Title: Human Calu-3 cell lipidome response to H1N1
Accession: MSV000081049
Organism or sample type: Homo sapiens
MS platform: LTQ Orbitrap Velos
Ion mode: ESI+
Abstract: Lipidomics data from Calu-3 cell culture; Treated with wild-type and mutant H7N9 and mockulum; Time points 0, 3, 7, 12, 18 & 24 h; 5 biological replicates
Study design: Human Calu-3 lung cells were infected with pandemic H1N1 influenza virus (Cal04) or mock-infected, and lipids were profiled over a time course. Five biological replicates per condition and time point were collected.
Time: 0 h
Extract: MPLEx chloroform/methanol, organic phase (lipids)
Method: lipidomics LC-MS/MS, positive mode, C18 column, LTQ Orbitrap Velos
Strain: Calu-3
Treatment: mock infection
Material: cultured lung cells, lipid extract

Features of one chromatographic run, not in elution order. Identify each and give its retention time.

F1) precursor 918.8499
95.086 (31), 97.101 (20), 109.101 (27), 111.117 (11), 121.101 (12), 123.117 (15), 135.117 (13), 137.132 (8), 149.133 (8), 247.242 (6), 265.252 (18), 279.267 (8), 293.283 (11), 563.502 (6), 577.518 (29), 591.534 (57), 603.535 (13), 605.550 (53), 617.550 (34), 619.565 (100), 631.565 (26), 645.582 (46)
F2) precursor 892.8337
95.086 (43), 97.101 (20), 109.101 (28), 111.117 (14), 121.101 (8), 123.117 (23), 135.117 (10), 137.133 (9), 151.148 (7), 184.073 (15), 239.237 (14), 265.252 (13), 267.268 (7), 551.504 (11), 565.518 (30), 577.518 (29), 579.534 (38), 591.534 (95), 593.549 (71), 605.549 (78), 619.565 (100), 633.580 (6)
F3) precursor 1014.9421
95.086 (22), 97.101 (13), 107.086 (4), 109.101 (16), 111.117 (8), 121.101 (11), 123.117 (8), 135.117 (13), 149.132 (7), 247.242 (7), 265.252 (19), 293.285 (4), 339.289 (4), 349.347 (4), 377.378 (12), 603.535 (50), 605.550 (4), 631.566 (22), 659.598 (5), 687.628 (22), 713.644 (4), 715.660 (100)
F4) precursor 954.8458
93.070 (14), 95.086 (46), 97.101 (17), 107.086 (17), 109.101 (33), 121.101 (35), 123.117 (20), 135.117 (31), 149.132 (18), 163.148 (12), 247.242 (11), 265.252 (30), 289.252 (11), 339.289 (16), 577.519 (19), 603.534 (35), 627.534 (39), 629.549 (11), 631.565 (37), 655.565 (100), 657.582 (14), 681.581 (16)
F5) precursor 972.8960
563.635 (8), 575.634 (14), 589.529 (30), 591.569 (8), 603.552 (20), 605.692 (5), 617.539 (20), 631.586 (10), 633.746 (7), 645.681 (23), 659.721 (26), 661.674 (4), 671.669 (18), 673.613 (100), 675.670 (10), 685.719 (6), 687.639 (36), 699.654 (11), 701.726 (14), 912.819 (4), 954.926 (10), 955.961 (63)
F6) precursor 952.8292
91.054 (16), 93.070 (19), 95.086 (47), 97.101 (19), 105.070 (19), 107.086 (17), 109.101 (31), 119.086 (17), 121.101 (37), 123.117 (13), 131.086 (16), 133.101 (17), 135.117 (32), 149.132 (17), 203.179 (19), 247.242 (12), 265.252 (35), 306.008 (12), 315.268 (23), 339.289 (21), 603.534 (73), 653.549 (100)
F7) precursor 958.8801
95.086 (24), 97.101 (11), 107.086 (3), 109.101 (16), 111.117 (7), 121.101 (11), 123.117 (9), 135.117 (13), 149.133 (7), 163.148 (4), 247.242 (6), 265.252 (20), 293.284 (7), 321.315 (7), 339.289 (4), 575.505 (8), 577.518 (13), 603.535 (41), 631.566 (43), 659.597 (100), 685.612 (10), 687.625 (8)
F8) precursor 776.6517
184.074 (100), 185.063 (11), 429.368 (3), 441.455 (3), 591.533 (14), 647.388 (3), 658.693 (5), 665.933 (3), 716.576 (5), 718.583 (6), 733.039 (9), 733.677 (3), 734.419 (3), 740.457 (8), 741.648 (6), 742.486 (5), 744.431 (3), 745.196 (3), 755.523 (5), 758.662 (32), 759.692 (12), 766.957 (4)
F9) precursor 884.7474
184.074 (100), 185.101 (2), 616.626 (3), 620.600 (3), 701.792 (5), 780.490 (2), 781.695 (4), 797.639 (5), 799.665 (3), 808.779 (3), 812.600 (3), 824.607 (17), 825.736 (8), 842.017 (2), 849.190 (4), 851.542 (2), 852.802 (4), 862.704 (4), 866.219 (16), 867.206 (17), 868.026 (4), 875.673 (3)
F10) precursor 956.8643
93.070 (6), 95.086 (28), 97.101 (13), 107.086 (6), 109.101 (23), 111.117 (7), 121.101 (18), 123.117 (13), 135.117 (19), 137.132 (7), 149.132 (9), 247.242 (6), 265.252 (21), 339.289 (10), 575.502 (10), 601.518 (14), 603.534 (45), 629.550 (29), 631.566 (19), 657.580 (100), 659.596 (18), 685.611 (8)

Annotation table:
F1 (918.8499): [M+NH4]+ of TG 55:2, C58H108O6 (rule-based lipid annotation). RT 71.7 min.
Fragment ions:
95.086 = C7H11+
97.101 = C7H13+
109.101 = C8H13+
111.117 = C8H15+
121.101 = C9H13+
123.117 = C9H15+
135.117 = C10H15+
137.132 = C10H17+
149.133 = C11H17+
247.242 = C18H31+
265.252 = C18H33O+
279.267 = C19H35O+
293.283 = C20H37O+
563.502 = C36H67O4+
577.518 = C37H69O4+
591.534 = C38H71O4+
603.535 = C39H71O4+
605.550 = C39H73O4+
617.550 = C40H73O4+
619.565 = C40H75O4+
631.565 = C41H75O4+
645.582 = C42H77O4+
F2 (892.8337): Lipid: TG 53:1 (C56H106O6, [M+NH4]+). Only the total of carbons and double bonds is known. RT 71.7 min.
Fragment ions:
95.086 = C7H11+
97.101 = C7H13+
109.101 = C8H13+
111.117 = C8H15+
121.101 = C9H13+
123.117 = C9H15+
135.117 = C10H15+
137.133 = C10H17+
151.148 = C11H19+
239.237 = C16H31O+
265.252 = C18H33O+
267.268 = C18H35O+
551.504 = C35H67O4+
565.518 = C36H69O4+
577.518 = C37H69O4+
579.534 = C37H71O4+
591.534 = C38H71O4+
593.549 = C38H73O4+
605.549 = C39H73O4+
619.565 = C40H75O4+
633.580 = C41H77O4+
F3 (1014.9421): triacylglycerol; TG 62:3; C65H120O6; [M+NH4]+. Sum composition; the individual chains are not resolved. RT 73.2 min.
Fragment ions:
95.086 = C7H11+
97.101 = C7H13+
109.101 = C8H13+
111.117 = C8H15+
121.101 = C9H13+
123.117 = C9H15+
135.117 = C10H15+
149.132 = C11H17+
247.242 = C18H31+
265.252 = C18H33O+
349.347 = C24H45O+
377.378 = C26H49O+
603.535 = C39H71O4+
605.550 = C39H73O4+
631.566 = C41H75O4+
659.598 = C43H79O4+
687.628 = C45H83O4+
713.644 = C47H85O4+
715.660 = C47H87O4+
F4 (954.8458): Lipid: TG 58:5 (C61H108O6, [M+NH4]+). RT 71.1 min.
Fragment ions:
93.070 = C7H9+
95.086 = C7H11+
97.101 = C7H13+
107.086 = C8H11+
109.101 = C8H13+
121.101 = C9H13+
123.117 = C9H15+
135.117 = C10H15+
149.132 = C11H17+
163.148 = C12H19+
247.242 = C18H31+
265.252 = C18H33O+
289.252 = C20H33O+
339.289 = C21H39O3+
577.519 = C37H69O4+
603.534 = C39H71O4+
627.534 = C41H71O4+
629.549 = C41H73O4+
631.565 = C41H75O4+
655.565 = C43H75O4+
657.582 = C43H77O4+
681.581 = C45H77O4+
F5 (972.8960): Ion formula C62H118NO6+; adduct and structure open. RT 72.5 min.
Fragment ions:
591.569 = C39H75O3+
617.539 = C39H71NO4+•
631.586 = C38H79O6+
671.669 = C46H87O2+
673.613 = C44H81O4+
685.719 = C48H93O+
699.654 = C46H85NO3+•
F6 (952.8292): [M+NH4]+ of TG 58:6, C61H106O6 (rule-based lipid annotation). Only the total of carbons and double bonds is known. RT 70.5 min.
Fragment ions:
91.054 = C7H7+
93.070 = C7H9+
95.086 = C7H11+
97.101 = C7H13+
105.070 = C8H9+
107.086 = C8H11+
109.101 = C8H13+
119.086 = C9H11+
121.101 = C9H13+
123.117 = C9H15+
131.086 = C10H11+
133.101 = C10H13+
135.117 = C10H15+
149.132 = C11H17+
203.179 = C15H23+
247.242 = C18H31+
265.252 = C18H33O+
315.268 = C22H35O+
339.289 = C21H39O3+
603.534 = C39H71O4+
653.549 = C43H73O4+
F7 (958.8801): Lipid: TG 58:3 (C61H112O6, [M+NH4]+). Only the total of carbons and double bonds is known. RT 72.1 min.
Fragment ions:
95.086 = C7H11+
97.101 = C7H13+
109.101 = C8H13+
111.117 = C8H15+
121.101 = C9H13+
123.117 = C9H15+
135.117 = C10H15+
149.133 = C11H17+
247.242 = C18H31+
265.252 = C18H33O+
293.284 = C20H37O+
321.315 = C22H41O+
339.289 = C21H39O3+
575.505 = C37H67O4+
577.518 = C37H69O4+
603.535 = C39H71O4+
631.566 = C41H75O4+
659.597 = C43H79O4+
685.612 = C45H81O4+
F8 (776.6517): Lipid: PC O-36:0 (C44H90NO7P, [M+H]+). RT 79.6 min.
Fragment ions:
184.074 = C5H15NO4P+
F9 (884.7474): ether phosphatidylcholine; PC O-44:2; C52H102NO7P; [M+H]+. Sum composition; the individual chains are not resolved. RT 85.7 min.
Fragment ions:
184.074 = C5H15NO4P+
701.792 = C50H101+
797.639 = C47H90O7P+ loss of C5H13N
F10 (956.8643): triacylglycerol; TG 58:4; C61H110O6; [M+NH4]+. Sum composition; the individual chains are not resolved. RT 71.5 min.
Fragment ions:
93.070 = C7H9+
95.086 = C7H11+
97.101 = C7H13+
107.086 = C8H11+
109.101 = C8H13+
111.117 = C8H15+
121.101 = C9H13+
123.117 = C9H15+
135.117 = C10H15+
137.132 = C10H17+
149.132 = C11H17+
247.242 = C18H31+
265.252 = C18H33O+
339.289 = C21H39O3+
575.502 = C37H67O4+
601.518 = C39H69O4+
603.534 = C39H71O4+
629.550 = C41H73O4+
631.566 = C41H75O4+
657.580 = C43H77O4+
659.596 = C43H79O4+
685.611 = C45H81O4+
